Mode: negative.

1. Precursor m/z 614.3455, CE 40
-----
63.080(18)
69.966(18)
78.959(42) O3P-
92.085(37)
117.929(21)
329.249(95) C22H33O2-
554.323(100)
-----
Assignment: LPC 22:5, C30H52NO7P, [M+HCOO]-; lysophosphatidylcholine by its class-specific fragments. Double-bond position and branching are not determined. Retention 801 s.

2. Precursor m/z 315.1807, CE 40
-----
81.034(13) C5H5O-
83.050(100) C5H7O-
92.083(10)
187.134(13) C10H19O3-
190.054(5)
315.182(25) C16H27O6- (precursor)
-----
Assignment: Ion C16H27O6-, likely [M-H]- of C16H28O6; structure open. Class: Fatty Acyls. Retention 687 s.
Candidates for C16H28O6 [M-H]-, with the chance of each: O=C(O)CCCCCCCCCOC(=O)CCCCC(=O)O (in silico) (16%); none of these (84%)

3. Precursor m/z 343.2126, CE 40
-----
81.034(29) C5H5O-
83.050(100) C5H7O-
101.061(6) C5H9O2-
215.166(23) C12H23O3-
241.987(6)
263.269(6)
343.214(28) C18H31O6- (precursor)
-----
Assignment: Ion C18H31O6-, likely [M-H]- of C18H32O6; structure open. Retention 740 s.
Candidates for C18H32O6 [M-H]-, with the chance of each: O=C(O)CCCCCCCCCCCOC(=O)CCCCC(=O)O (in silico) (16%); none of these (84%)

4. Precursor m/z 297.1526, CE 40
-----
74.068(2)
75.084(2)
79.957(3)
103.895(3)
183.012(100) C8H7O3S-
184.019(4)
227.199(3)
237.801(3)
297.154(95) C16H25O3S- (precursor)
-----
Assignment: Ion C16H25O3S-, likely [M-H]- of C16H26O3S; structure open. Class: Benzene and substituted derivatives. Retention 793 s.
Candidates for C16H26O3S [M-H]-, with the chance of each: 4-decan-3-ylbenzenesulfonic acid, CCCCCCCC(CC)c1ccc(S(=O)(=O)O)cc1 (19%); 4-decan-2-ylbenzenesulfonic acid, CCCCCCCCC(C)c1ccc(S(=O)(=O)O)cc1 (7%); 4-decylbenzenesulfonic acid, CCCCCCCCCCc1ccc(S(=O)(=O)O)cc1 (5%); 4-decan-5-ylbenzenesulfonic acid, CCCCCC(CCCC)c1ccc(S(=O)(=O)O)cc1 (4%); C10-LAS, CCCCCCC(CCC)c1ccc(S(=O)(=O)O)cc1 (4%); none of these (61%)

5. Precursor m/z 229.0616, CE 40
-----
72.009(11) C2H2NO2-
74.895(3)
77.915(2)
92.928(3)
100.003(16) C3H2NO3-
112.986(5)
116.051(3)
130.066(19) C9H8N- loss of C3HNO3
142.066(100) C10H8N- loss of C2HNO3
175.102(2)
186.057(16) C11H8NO2- loss of HNCO
229.062(4) C12H9N2O3- (precursor)
-----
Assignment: Ion C12H9N2O3-, likely [M-H]- of C12H10N2O3; structure open. Class: Indoles and derivatives. Retention 690 s.
Candidates for C12H10N2O3 [M-H]-, with the chance of each: 3-(1H-indol-3-yl)-2-isocyanatopropanoic acid, O=C=NC(Cc1c[nH]c2ccccc12)C(=O)O (48%); O=c1[nH]c(Cc2c[nH]c3ccccc23)c(O)o1 (in silico) (3%); 5-hydroxy-4-(1H-indol-2-ylmethyl)-3H-1,3-oxazol-2-one, O=c1[nH]c(Cc2cc3ccccc3[nH]2)c(O)o1 (3%); none of these (46%)

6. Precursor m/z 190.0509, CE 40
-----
91.055(100) C7H7- loss of C3HNO3
92.083(14)
92.088(6)
99.933(6)
102.949(14)
147.045(63) C9H7O2- loss of HNCO
190.051(23) C10H8NO3- (precursor)
-----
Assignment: The ion is C10H8NO3-. Retention 687 s.

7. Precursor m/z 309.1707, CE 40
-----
55.018(6) C3H3O-
74.045(3)
87.017(3)
92.083(4)
95.014(19) C5H3O2-
99.009(100) C4H3O3-
110.037(4)
137.061(14) C8H9O2-
137.096(4)
152.085(29) C9H12O2-•
167.108(7) C10H15O2-
190.099(6)
190.928(3)
208.110(19) C12H16O3-•
209.155(45) C13H21O2-
265.180(13) C16H25O3- loss of CO2
309.171(13) C17H25O5- (precursor)
-----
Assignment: The ion is C17H25O5-. Retention 721 s.

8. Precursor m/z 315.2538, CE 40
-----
58.005(1)
92.087(1)
125.097(2)
127.113(5) C8H15O-
141.128(8) C9H17O-
143.108(2)
155.108(2) C9H15O2-
157.124(1)
171.103(4) C9H15O3-
171.139(2) C10H19O2-
201.113(2) C10H17O4-
279.233(2) C18H31O2- loss of 2 H2O
295.228(1)
297.244(14) C18H33O3- loss of H2O
313.238(6)
315.254(100) C18H35O4- (precursor)
-----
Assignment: Level 2: 9,10-Dihydroxystearic acid | C18H36O4 | [M-H]- | C(CCCCCCC(=O)O)C(O)C(O)CCCCCCCC Chain, branch and double-bond positions are not determined. Belongs to Lipids and lipid-like molecules > Fatty Acyls. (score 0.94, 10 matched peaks). Retention 778 s.

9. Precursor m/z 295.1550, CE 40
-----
61.943(9)
79.001(9)
80.026(44) C5H4O-•
92.082(11)
92.086(12)
101.061(22) C5H9O2-
109.029(11) C6H5O2-
137.097(63) C9H13O-
165.092(23) C10H13O2-
192.128(10)
194.095(61) C11H14O3-•
194.209(9)
207.176(86) C14H23O- loss of C2O4
235.976(10)
251.166(100) C15H23O3- loss of CO2
295.157(18) C16H23O5- (precursor)
-----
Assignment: Ion C16H23O5-, likely [M-H]- of C16H24O5; structure open. Retention 780 s.

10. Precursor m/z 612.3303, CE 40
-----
78.959(100) O3P-
88.016(23)
92.083(77)
131.167(21)
161.133(20) C12H17-
187.107(20)
237.189(26)
327.232(50) C22H31O2-
552.312(95)
566.766(30)
593.747(24)
-----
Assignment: Lipid: LPC 22:6 (C30H50NO7P, [M+HCOO]-). Double-bond position and branching are not determined. Retention 787 s.

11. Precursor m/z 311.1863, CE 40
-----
146.961(6)
174.956(5)
207.176(3)
223.207(100) C15H27O- loss of C2O4
249.186(5) C16H25O2- loss of CH2O3
267.197(22) C16H27O3- loss of CO2
293.176(3)
311.188(15) C17H27O5- (precursor)
-----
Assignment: Ion C17H27O5-, likely [M-H]- of C17H28O5; structure open. Retention 761 s.
Candidates for C17H28O5 [M-H]-, with the chance of each: 11-(2-hydroxy-3,4-dimethyl-5-oxofuran-2-yl)undecanoic acid, CC1=C(C)C(O)(CCCCCCCCCCC(=O)O)OC1=O (30%); COC(C)(C)CCCC(C)CC=C(C(=O)O)C(C)=CC(=O)O (7%); none of these (63%)

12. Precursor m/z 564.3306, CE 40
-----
78.959(7) O3P-
92.086(4)
242.081(2)
279.234(100) C18H31O2-
504.310(23) C25H47NO7P- loss of C2H4O2
-----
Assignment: LPC 18:2, C26H50NO7P, [M+HCOO]-; lysophosphatidylcholine by its class-specific fragments. Retention 779 s.

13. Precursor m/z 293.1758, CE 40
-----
92.085(4)
136.090(76) C9H12O-•
192.115(45) C12H16O2-•
193.160(100) C13H21O-
220.147(8)
221.155(6) C14H21O2- loss of C3H4O2
249.186(10) C16H25O2- loss of CO2
293.177(19) C17H25O4- (precursor)
-----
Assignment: The ion is C17H25O4-. Retention 771 s.

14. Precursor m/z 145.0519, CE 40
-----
51.061(17)
101.061(20)
105.104(15)
118.041(100) C6H4N3- loss of HCN
145.052(21) C7H5N4- (precursor)
-----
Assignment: Ion C7H5N4-, likely [M-H]- of C7H6N4; structure open. Retention 686 s.

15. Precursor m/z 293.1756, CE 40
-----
92.083(48)
128.855(11)
136.090(76) C9H12O-•
177.093(14) C11H13O2-
192.115(61) C12H16O2-•
193.160(100) C13H21O-
220.148(15) C14H20O2-•
221.154(18) C14H21O2- loss of C3H4O2
249.186(58) C16H25O2- loss of CO2
276.064(12)
293.176(44) C17H25O4- (precursor)
-----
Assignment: The ion is C17H25O4-. Retention 793 s.

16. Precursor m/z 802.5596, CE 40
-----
78.958(17) O3P-
92.082(31)
92.088(14)
120.870(6)
168.043(7) C4H11NO4P-
255.233(35) C16H31O2-
279.234(100) C18H31O2-
339.958(8)
544.128(8)
742.541(34) C41H77NO8P- loss of C2H4O2
-----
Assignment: Lipid: PC 16:0_18:2 (C42H80NO8P, [M+HCOO]-). Retention 803 s.

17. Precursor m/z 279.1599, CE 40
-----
79.053(5)
92.084(5)
174.129(5)
233.155(10) C15H21O2- loss of CH2O2
261.151(100) C16H21O3- loss of H2O
-----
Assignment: The ion is C16H23O4-. Retention 725 s.

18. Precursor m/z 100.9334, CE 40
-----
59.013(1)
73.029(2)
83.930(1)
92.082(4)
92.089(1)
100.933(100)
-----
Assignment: Unknown. Retention 768 s.

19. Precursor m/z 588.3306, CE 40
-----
59.013(9) C2H3O2-
78.959(24) O3P-
152.996(3)
168.043(5) C4H11NO4P-
242.082(6) C14H12NO3-
259.243(6) C19H31-
303.233(100) C20H31O2-
528.310(39) C27H47NO7P- loss of C2H4O2
-----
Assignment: Fragments are those of a lysophosphatidylcholine. Mass fits LPC 20:4, C28H50NO7P, as [M+HCOO]-. Double-bond position and branching are not determined. Retention 780 s.

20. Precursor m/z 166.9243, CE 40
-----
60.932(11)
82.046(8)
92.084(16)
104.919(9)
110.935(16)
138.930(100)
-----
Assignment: No annotation. Retention 700 s.

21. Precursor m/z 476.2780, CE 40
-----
78.959(40) O3P-
140.012(12) C2H7NO4P-
152.996(2)
196.038(10) C5H11NO5P-
214.049(2)
279.234(100) C18H31O2-
280.237(3)
476.277(17) C23H43NO7P- (precursor)
-----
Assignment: Fragments are those of a lysophosphatidylethanolamine. Mass fits LPE 18:2, C23H44NO7P, as [M-H]-. Retention 783 s.

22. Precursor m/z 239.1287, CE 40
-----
92.084(10)
101.061(10) C5H9O2-
102.957(2)
109.065(8) C7H9O-
111.082(7) C7H11O-
138.069(7)
139.040(27) C7H7O3-
154.063(42) C8H10O3-•
167.144(15) C11H19O- loss of C2O3
179.109(9) C11H15O2- loss of C2H4O2
195.139(100) C12H19O2- loss of CO2
239.129(10) C13H19O4- (precursor)
-----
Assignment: Ion C13H19O4-, likely [M-H]- of C13H20O4; structure open. Retention 757 s.
Candidates for C13H20O4 [M-H]-, with the chance of each: CC(C)CC(=O)C1=C(O)C(CC(C)C)OC1=O (7%); CC(C)(C)C(=O)C1(O)OC(=O)C=C1C(C)(C)C (in silico) (7%); none of these (86%)

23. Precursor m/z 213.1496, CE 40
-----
59.013(100) C2H3O2-
80.014(6)
92.009(6)
92.085(11)
93.035(34) C6H5O-
197.992(64)
213.151(11) C12H21O3- (precursor)
-----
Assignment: The ion is C12H21O3-. Retention 723 s.

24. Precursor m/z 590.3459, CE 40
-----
62.015(3)
78.958(49) O3P-
92.086(7)
168.043(5) C4H11NO4P-
224.071(15)
241.926(4)
258.184(4)
273.803(3)
305.249(100) C20H33O2-
530.326(48) C27H49NO7P- loss of C2H4O2
571.635(4)
-----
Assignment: LPC 20:3, C28H52NO7P, [M+HCOO]-; lysophosphatidylcholine by its class-specific fragments. The chain is known only by its carbons and double bonds. Retention 809 s.

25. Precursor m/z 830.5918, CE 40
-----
78.958(12) O3P-
92.084(57)
129.990(13) C4H2O5-•
144.029(12)
211.141(14)
279.234(100)
283.265(69) C18H35O2-
390.318(13) C28H40N-
-----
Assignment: Ion C45H85NO10P-, likely [M+HCOO]- of C44H84NO8P; structure open. Class: Glycerophospholipids. Retention 721 s.

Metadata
Source: Canis lupus familiaris
MS platform: Thermo Q Exactive Orbitrap
Material: serum
This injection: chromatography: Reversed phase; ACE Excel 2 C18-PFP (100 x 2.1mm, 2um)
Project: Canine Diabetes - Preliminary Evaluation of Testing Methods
